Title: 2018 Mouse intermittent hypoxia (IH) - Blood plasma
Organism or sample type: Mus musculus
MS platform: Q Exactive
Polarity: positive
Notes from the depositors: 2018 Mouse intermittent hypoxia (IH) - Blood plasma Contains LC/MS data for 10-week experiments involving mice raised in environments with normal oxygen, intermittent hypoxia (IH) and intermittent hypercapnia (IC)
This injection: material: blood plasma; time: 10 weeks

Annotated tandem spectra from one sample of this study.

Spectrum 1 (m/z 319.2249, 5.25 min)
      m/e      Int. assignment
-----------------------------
  57.0704         1   C4H9+
  67.0547         1   C5H7+
  69.0703         1   C5H9+
  81.0701         2   C6H9+
  93.0699         1   C7H9+
  95.0857         2  C7H11+
 107.0856         1  C8H11+
 109.0649         1  C7H9O+
 109.1015         1  C8H13+
 121.1015         1  C9H13+
 135.1173         1 C10H15+
 147.1171         1 C11H15+
 161.0963         1 C11H13O+
 302.0767         1
 302.1129         1
 302.2113         1
 303.2314         1
 319.2247       100 precursor
Composition C18H32NaO3+; not identified further. This ion alone may not settle the call.

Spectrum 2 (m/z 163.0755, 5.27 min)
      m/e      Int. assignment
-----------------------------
 105.0337       100  C7H5O+
 106.0371         8
 163.0755        27 precursor
Composition C10H11O2+; not identified further. Possibly formed in the source.

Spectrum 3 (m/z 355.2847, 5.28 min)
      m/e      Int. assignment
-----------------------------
  55.0548        28   C4H7+
  57.0704        73   C4H9+
  67.0546        44   C5H7+
  69.0703        84   C5H9+
  71.0859        46  C5H11+
  81.0701        90   C6H9+
  83.0857        92  C6H11+
  85.1014        71  C6H13+
  93.0368        32
  95.0856       100  C7H11+
  97.1014        86  C7H13+
 109.1015        45  C8H13+
 111.1172        32  C8H15+
 113.0964        38 C7H13O+
 121.1016        28  C9H13+
 135.1173        28 C10H15+
 320.2561       100
 355.2846        66 precursor
Composition C21H39O4+; not identified further.

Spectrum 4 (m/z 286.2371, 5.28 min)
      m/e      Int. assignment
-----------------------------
  57.0704        32   C4H9+
  69.0703        44   C5H9+
  71.0859        41  C5H11+
  81.0701        50   C6H9+
  83.0857        28  C6H11+
  85.1014        27  C6H13+
  95.0857        60  C7H11+
  97.1013        23  C7H13+
 109.1015        62  C8H13+
 121.1015        28  C9H13+
 123.1173        43  C9H15+
 135.1176        23 C10H15+
 137.1332        34 C10H17+
 155.1435        40 C10H19O+
 223.2058        35 C15H27O+
 251.2009        79 C16H27O2+
 269.2115       100 C16H29O3+
 269.2477        27
C16H32NO3+; most likely C16H28O3 as [M+NH4]+. No structure assigned.

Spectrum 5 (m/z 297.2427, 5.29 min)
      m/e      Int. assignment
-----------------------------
  57.0704        51   C4H9+
  67.0546        42   C5H7+
  69.0703        46   C5H9+
  71.0859        47  C5H11+
  81.0701        88   C6H9+
  83.0857        53  C6H11+
  95.0856       100  C7H11+
  97.1013        44  C7H13+
 107.0857        24  C8H11+
 109.1015        60  C8H13+
 121.1015        28  C9H13+
 123.1172        34  C9H15+
 135.1173        23 C10H15+
 147.1173        25 C11H15+
 155.1434        26 C10H19O+
 245.2267        27
 263.2372        25
 279.2321        61 C18H31O2+
Composition C18H33O3+; not identified further.

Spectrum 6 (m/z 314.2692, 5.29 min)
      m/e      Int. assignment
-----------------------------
  57.0704        30   C4H9+
  67.0546        23   C5H7+
  71.0858        15  C5H11+
  81.0701        37   C6H9+
  83.0856        15  C6H11+
  91.0543        49   C7H7+
  92.0576        28
  93.0700        15   C7H9+
  95.0856        57  C7H11+
  99.0442        24 C5H7O2+
 109.1014        27  C8H13+
 121.1015        22  C9H13+
 123.1171        16  C9H15+
 135.1172        16 C10H15+
 261.2216        18 C18H29O+
 279.2321       100 C18H31O2+
 280.2354        21
 297.2427        26 C18H33O3+
Composition C18H36NO3+; not identified further.

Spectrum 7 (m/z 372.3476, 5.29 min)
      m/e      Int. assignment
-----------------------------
  55.0547        28   C4H7+
  57.0703        46   C4H9+
  67.0546        25   C5H7+
  69.0702        77   C5H9+
  71.0858        39  C5H11+
  81.0700        62   C6H9+
  83.0856        88  C6H11+
  85.1013        23  C6H13+
  95.0856        70  C7H11+
  97.1013       100  C7H13+
 109.1014        43  C8H13+
 111.1170        48  C8H15+
 121.1014        21  C9H13+
 123.1171        22  C9H15+
 125.1328        20  C9H17+
 319.2996        32 C22H39O+
 354.3366        21 C22H44NO2+
 355.2846        22
Composition C22H46NO3+; not identified further.

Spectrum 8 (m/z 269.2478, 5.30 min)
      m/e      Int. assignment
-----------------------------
  57.0704        40   C4H9+
  69.0702        81   C5H9+
  71.0858        30  C5H11+
  81.0701        39   C6H9+
  83.0857        39  C6H11+
  85.1013        19  C6H13+
  95.0856        63  C7H11+
  97.1012        33  C7H13+
 107.0857        30  C8H11+
 109.1014       100  C8H13+
 111.1171        31  C8H15+
 121.1016        32  C9H13+
 123.1171        63  C9H15+
 127.1121        24 C8H15O+
 135.1172        25 C10H15+
 137.1331        36 C10H17+
 149.1327        24
 233.2265        17 C17H29+
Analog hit: FA 18:1 | [M+H]+ | delta -14.0157 | -CH2. Formula C17H32O2, [M+H]+. Probably one CH2 fewer (demethylated form or lower homolog); the site is not known. The link is tentative.

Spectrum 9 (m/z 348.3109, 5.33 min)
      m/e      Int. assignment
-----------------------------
  57.0704        62   C4H9+
  67.0546        44   C5H7+
  69.0702        82   C5H9+
  71.0858        57  C5H11+
  81.0700        85   C6H9+
  83.0857        93  C6H11+
  89.0598        40
  95.0855        78  C7H11+
  97.1013        98  C7H13+
 109.1014        53  C8H13+
 111.1171        54  C8H15+
 121.1013        37  C9H13+
 133.1016        37 C10H13+
 147.1171        33 C11H15+
 245.2265        92 C18H29+
 263.2370       100 C18H31O+
 281.2477        54 C18H33O2+
 299.2582        50 C18H35O3+
C19H42NO4+; most likely C19H38O4 as [M+NH4]+. No structure assigned. Likely class: Fatty Acyls.
Candidates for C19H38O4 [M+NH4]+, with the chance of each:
9-hydroxy-10-methoxyoctadecanoic acid, CCCCCCCCC(OC)C(O)CCCCCCCC(=O)O, p=23%
methyl 9,18-dihydroxyoctadecanoate, COC(=O)CCCCCCCC(O)CCCCCCCCCO, p=8%
10-hydroxy-9-methoxyoctadecanoic acid, CCCCCCCCC(O)C(CCCCCCCC(=O)O)OC, p=7%
methyl 10,18-dihydroxyoctadecanoate, COC(=O)CCCCCCCCC(O)CCCCCCCCO, p=4%
not listed, p=58%

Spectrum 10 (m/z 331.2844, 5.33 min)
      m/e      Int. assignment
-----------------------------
  55.0547        30   C4H7+
  57.0704        95   C4H9+
  67.0546        47   C5H7+
  69.0702        60   C5H9+
  71.0494        33  C4H7O+
  71.0858        67  C5H11+
  81.0701       100   C6H9+
  83.0857        55  C6H11+
  93.0699        29   C7H9+
  95.0856        96  C7H11+
  97.1013        40  C7H13+
  99.0442        59 C5H7O2+
 107.0857        35  C8H11+
 109.1014        53  C8H13+
 119.0859        39  C9H11+
 121.1014        34  C9H13+
 123.1171        32  C9H15+
 245.2265        35 C18H29+
C19H39O4+; most likely C19H38O4 as [M+H]+. No structure assigned.

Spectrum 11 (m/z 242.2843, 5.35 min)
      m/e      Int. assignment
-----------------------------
  57.0704        39   C4H9+
  58.0737         1
  67.0546         1
  69.0702         1
  71.0858        30  C5H11+
  72.0892         1
  81.0700         3
  83.0857         2  C6H11+
  85.1013        16  C6H13+
  95.0856         3
 109.1014         1
 131.9747         3
 141.9590         2
 159.9691         8
 160.9645         1
 177.9799         6
 178.9751         1
 242.2843       100 precursor
Composition C16H36N+; not identified further. Likely class: Organonitrogen compounds.

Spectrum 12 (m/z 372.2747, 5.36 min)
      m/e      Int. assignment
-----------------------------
  57.0704        34   C4H9+
  67.0546        45   C5H7+
  69.0702        44   C5H9+
  71.0859        32  C5H11+
  81.0700       100   C6H9+
  83.0857        52  C6H11+
  95.0856        88  C7H11+
  97.1013        38  C7H13+
 107.0856        28  C8H11+
 109.1014        52  C8H13+
 121.1015        41  C9H13+
 123.1171        36  C9H15+
 135.1171        40 C10H15+
 273.1852        42 C18H25O2+
 305.2113        29 C19H29O3+
 323.2213        33 C19H31O4+
 337.2740        43
 355.2848        48
C20H38NO5+; most likely C20H34O5 as [M+NH4]+. No structure assigned.

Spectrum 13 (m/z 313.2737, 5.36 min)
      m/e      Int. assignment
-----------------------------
  57.0704        64   C4H9+
  67.0546        39   C5H7+
  69.0702        56   C5H9+
  71.0858        70  C5H11+
  81.0700        89   C6H9+
  83.0857        68  C6H11+
  85.1013        27  C6H13+
  95.0856       100  C7H11+
  97.1013        63  C7H13+
 109.1014        49  C8H13+
 111.1170        27  C8H15+
 119.0859        35  C9H11+
 121.1015        27  C9H13+
 123.1171        28  C9H15+
 141.1278        27 C9H17O+
 155.1432        45 C10H19O+
 245.2265        31 C18H29+
 279.2319        85 C18H31O2+
Composition C19H37O3+; not identified further.

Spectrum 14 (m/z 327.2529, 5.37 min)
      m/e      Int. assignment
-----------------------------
  57.0704         9   C4H9+
  67.0546        11   C5H7+
  69.0702         8   C5H9+
  71.0858         9  C5H11+
  81.0700        16   C6H9+
  83.0857         8  C6H11+
  85.1013        11  C6H13+
  93.0700         9   C7H9+
  95.0856        12  C7H11+
 109.1014        12  C8H13+
 113.0962         8 C7H13O+
 151.1119         9 C10H15O+
 165.1275        17 C11H17O+
 277.2163        57 C18H29O2+
 278.2198        12
 295.2268       100 C18H31O3+
 296.2302        22
 309.2426         8 C19H33O3+
C19H35O4+; most likely C19H34O4 as [M+H]+. No structure assigned.
Candidates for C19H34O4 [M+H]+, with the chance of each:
methyl 9,12-dioxooctadecanoate, CCCCCCC(=O)CCC(=O)CCCCCCCC(=O)OC, p=22%
methyl 8,11-dioxooctadecanoate, CCCCCCCC(=O)CCC(=O)CCCCCCC(=O)OC, p=3%
not listed, p=75%

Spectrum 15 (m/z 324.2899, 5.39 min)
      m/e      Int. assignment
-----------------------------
  55.0547        27   C4H7+
  57.0704        62   C4H9+
  60.0448        28 C2H6NO+
  62.0605       100 C2H8NO+
  67.0546        41   C5H7+
  69.0702        69   C5H9+
  71.0858        52  C5H11+
  81.0700        67   C6H9+
  83.0857        60  C6H11+
  85.1013        32  C6H13+
  95.0856        65  C7H11+
  97.1013        58  C7H13+
 109.1014        43  C8H13+
 111.1170        27  C8H15+
 123.1170        29  C9H15+
 135.1172        25 C10H15+
 293.2112        96
 307.2633        36 C20H35O2+
[M+H]+ of NAE 18:2, C20H37NO2 (rule-based lipid annotation). Double-bond position and branching are not determined.

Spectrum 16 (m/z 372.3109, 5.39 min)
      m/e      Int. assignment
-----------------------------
  57.0703        27   C4H9+
  62.0604        26
  67.0546        31   C5H7+
  69.0702        29   C5H9+
  71.0858        30  C5H11+
  81.0701        82   C6H9+
  83.0857        28  C6H11+
  93.0698        26   C7H9+
  95.0856       100  C7H11+
  97.1013        25  C7H13+
 109.1014        52  C8H13+
 121.1015        33  C9H13+
 123.1171        28  C9H15+
 135.1172        27 C10H15+
 279.2318        54 C18H31O2+
 309.2789        23 C20H37O2+
 337.2735        72 C21H37O3+
 338.2770        24
Composition C21H42NO4+; not identified further.

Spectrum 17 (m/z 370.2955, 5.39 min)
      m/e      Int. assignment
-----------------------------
  57.0704        27   C4H9+
  67.0546        14   C5H7+
  69.0702        12   C5H9+
  71.0858        61  C5H11+
  81.0701        29   C6H9+
  83.0857        13  C6H11+
  85.1013        34  C6H13+
  89.0598        34
  93.0700        18   C7H9+
  95.0856        34  C7H11+
 109.1013        21  C8H13+
 121.0651        74  C8H9O+
 133.0863        20
 135.1172        11 C10H15+
 165.0912        57 C10H13O2+
 227.1279       100 C12H19O4+
 228.1313        15
 335.2947        26
C21H40NO4+; most likely C21H36O4 as [M+NH4]+. No structure assigned. Likely class: Phenol ethers.
Candidates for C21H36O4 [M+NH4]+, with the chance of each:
CCCCCCC(C)(C)c1ccc(OCCOCCOCCO)cc1, p=30%
not listed, p=70%

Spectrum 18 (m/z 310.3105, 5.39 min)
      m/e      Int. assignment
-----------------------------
  55.0547        19   C4H7+
  57.0704        41   C4H9+
  60.0448        35 C2H6NO+
  67.0546        17   C5H7+
  69.0702        42   C5H9+
  71.0858        37  C5H11+
  81.0700        35   C6H9+
  83.0857        40  C6H11+
  85.1013        34  C6H13+
  95.0856        53  C7H11+
  97.1013        28  C7H13+
 109.1014        23  C8H13+
 121.1014        15  C9H13+
 169.1589        32 C11H21O+
 268.3000        31 C18H38N+
 278.2198        34
 279.2323        31
 310.3105       100 precursor
Composition C20H40NO+; not identified further.

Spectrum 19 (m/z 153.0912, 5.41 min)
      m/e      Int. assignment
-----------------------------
  59.0608         9
  67.0546        11   C5H7+
  89.0021        23
  93.0699        23   C7H9+
  95.0492       100  C6H7O+
  98.0073        19
 107.0857        19  C8H11+
 109.0651         7  C7H9O+
 111.0667        11
 111.0807         8 C7H11O+
 111.0919         8
 112.0509         6
 112.0759         7
 112.0872        23
 117.9595         7
 135.0808        28 C9H11O+
 136.0876        11 C9H12O+•
 153.0910        13 precursor
Composition C9H13O2+; not identified further.

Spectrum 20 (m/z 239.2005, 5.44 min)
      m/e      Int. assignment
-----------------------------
  55.0547         5   C4H7+
  57.0704         7   C4H9+
  69.0702        12   C5H9+
  71.0131         4 C3H3O2+
  71.0858         7  C5H11+
  81.0701         5   C6H9+
  83.0857        12  C6H11+
  85.1013         4
  95.0855         7  C7H11+
  97.1012         9  C7H13+
 101.0598         5 C5H9O2+
 109.1014         5  C8H13+
 111.1171         4  C8H15+
 113.0599       100 C6H9O2+
 114.0632         6
 133.0652         5
 198.2222         7
 239.2007        17 precursor
Composition C15H27O2+; not identified further.

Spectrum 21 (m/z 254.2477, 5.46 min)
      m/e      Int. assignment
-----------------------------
  55.0547        15   C4H7+
  57.0704        29   C4H9+
  60.0449        17 C2H6NO+
  69.0702        51   C5H9+
  71.0858        18  C5H11+
  81.0701        23   C6H9+
  83.0857        44  C6H11+
  95.0856        29  C7H11+
  97.1013        29  C7H13+
 109.1014        19  C8H13+
 111.1170        18  C8H15+
 121.1016        15  C9H13+
 135.1173        18 C10H15+
 149.1326        15
 212.2379        25 C14H30N+
 219.2107        21 C16H27+
 237.2216        13 C16H29O+
 254.2479       100 precursor
Composition C16H32NO+; not identified further. Likely class: Fatty Acyls.

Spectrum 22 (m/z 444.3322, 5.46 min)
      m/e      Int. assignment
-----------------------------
  57.0704        39   C4H9+
  69.0338        66  C4H5O+
  69.0702        36   C5H9+
  71.0858        41  C5H11+
  81.0700        51   C6H9+
  83.0856        51  C6H11+
  95.0856        53  C7H11+
  97.1013        54  C7H13+
 109.1014        32  C8H13+
 111.1170        24  C8H15+
 123.1171        24  C9H15+
 129.0549        43 C6H9O3+
 141.1278        26 C9H17O+
 155.1432        23 C10H19O+
 245.2264        47
 263.2370        46 C18H31O+
 299.2582       100 C18H35O3+
 427.3055        31 C24H43O6+
C24H46NO6+; most likely C24H42O6 as [M+NH4]+. No structure assigned.
Candidates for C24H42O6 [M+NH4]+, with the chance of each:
CCCCCCCCC1OC1CCCCCCCC(=O)OC1COC2C(O)COC12 (in silico), p=11%
CCCCCCC(O)CC=CCCCCCCCC(=O)OC1COC2C(O)COC12, p=7%
not listed, p=82%

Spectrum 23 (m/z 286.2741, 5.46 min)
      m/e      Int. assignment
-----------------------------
  55.0547         6   C4H7+
  57.0704        11   C4H9+
  58.0656         7
  67.0545         7   C5H7+
  69.0702        26   C5H9+
  81.0700        16   C6H9+
  83.0857         8  C6H11+
  95.0856        18  C7H11+
  97.1013         8  C7H13+
 109.1014        14  C8H13+
 111.1170        24  C8H15+
 121.1015         9  C9H13+
 135.1172         8 C10H15+
 139.1122         6 C9H15O+
 149.1328         6 C11H17+
 203.1284        16
 269.2476       100 C17H33O2+
 270.2511        22
Composition C17H36NO2+; not identified further.

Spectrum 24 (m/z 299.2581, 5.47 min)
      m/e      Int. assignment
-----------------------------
  55.0547        24   C4H7+
  57.0704        75   C4H9+
  67.0546        34   C5H7+
  69.0702        69   C5H9+
  71.0858        66  C5H11+
  81.0701        88   C6H9+
  83.0857        76  C6H11+
  85.1013        32  C6H13+
  95.0856       100  C7H11+
  97.1013        86  C7H13+
 109.1014        63  C8H13+
 111.1170        35  C8H15+
 121.1015        25  C9H13+
 123.1171        35  C9H15+
 133.1016        22 C10H13+
 155.1433        30 C10H19O+
 245.2265        36 C18H29+
 263.2371        26 C18H31O+
Composition C18H35O3+; not identified further. Possibly an in-source product of 22.

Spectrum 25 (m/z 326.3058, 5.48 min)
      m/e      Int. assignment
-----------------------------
  55.0547        28   C4H7+
  57.0704        83   C4H9+
  67.0546        42   C5H7+
  69.0702        72   C5H9+
  71.0607        59
  71.0858        81  C5H11+
  81.0700        86   C6H9+
  83.0857        89  C6H11+
  85.1013        36  C6H13+
  95.0856       100  C7H11+
  97.1013        95  C7H13+
 109.1014        61  C8H13+
 111.1170        39  C8H15+
 121.1015        35  C9H13+
 123.1171        29  C9H15+
 135.1173        26 C10H15+
 291.2685        27 C20H35O+
 326.3054        38 precursor
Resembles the [M+H]+ spectrum of FA 18:1 amide (m/z 282.2791); the precursor differs by +C2H4O. Formula C20H39NO2, [M+H]+. Treat the relationship as a lead only.

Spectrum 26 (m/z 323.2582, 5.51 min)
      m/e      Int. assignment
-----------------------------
  57.0703        12   C4H9+
  60.0448         8
  67.0546         8   C5H7+
  69.0702        18   C5H9+
  71.0858        15  C5H11+
  81.0700        17   C6H9+
  83.0857        19  C6H11+
  95.0856        17  C7H11+
  97.1013        13  C7H13+
 109.1014        13  C8H13+
 121.1016         9  C9H13+
 193.1229        10 C12H17O2+
 263.2371        29 C18H31O+
 282.3157         8
 291.1973         8
 291.2319       100 C19H31O2+
 292.2356        23
 323.2582         8 precursor
Composition C20H35O3+; not identified further.

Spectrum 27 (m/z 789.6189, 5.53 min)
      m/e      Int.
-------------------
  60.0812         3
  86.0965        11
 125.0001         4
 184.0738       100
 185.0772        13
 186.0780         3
Unknown.

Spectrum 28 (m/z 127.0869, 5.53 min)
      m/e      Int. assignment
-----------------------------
  58.0657        13  C3H8N+
  59.0608        68 C2H7N2+
  60.0448         3 C2H6NO+
  68.0498         5  C4H6N+
  69.0338        31  C4H5O+
  69.0702         6   C5H9+
  81.0701         5
  82.0653        15  C5H8N+
  85.0398        34 C3H5N2O+
  85.0761        22 C4H9N2+
  86.0601        26 C4H8NO+
  86.0965         7
  99.0917        13 C5H11N2+
 100.0757        12 C5H10NO+
 109.0762         8 C6H9N2+
 109.1014         3
 110.0602        10 C6H8NO+
 127.0869       100 precursor
Composition C6H11N2O+; not identified further.

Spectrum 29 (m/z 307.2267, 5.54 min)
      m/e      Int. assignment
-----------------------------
  67.0545         9   C5H7+
  81.0700        17   C6H9+
  93.0700         9   C7H9+
  95.0856        13  C7H11+
 107.0858         9  C8H11+
 145.1015        11 C11H13+
 159.1169        18 C12H15+
 173.1328        34 C13H17+
 177.1277        12 C12H17O+
 229.1952        39 C17H25+
 239.1795        13 C18H23+
 247.2057        22 C17H27O+
 257.1901        53 C18H25O+
 258.1934        11
 275.2007       100 C18H27O2+
 276.2042        22
 277.2166        15 C18H29O2+
 307.2267        11 precursor
Composition C19H31O3+; not identified further.
Candidates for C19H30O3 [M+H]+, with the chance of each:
CCC=CCC1=C(CCCCCCCC(=O)OC)CCC1=O (in silico), p=8%
CCCCC=CC1=C(CCCCCCC(=O)OC)C(=O)CC1, p=5%
CCCC=CC1=C(CCCCCCCC(=O)OC)C(=O)CC1, p=5%
not listed, p=82%
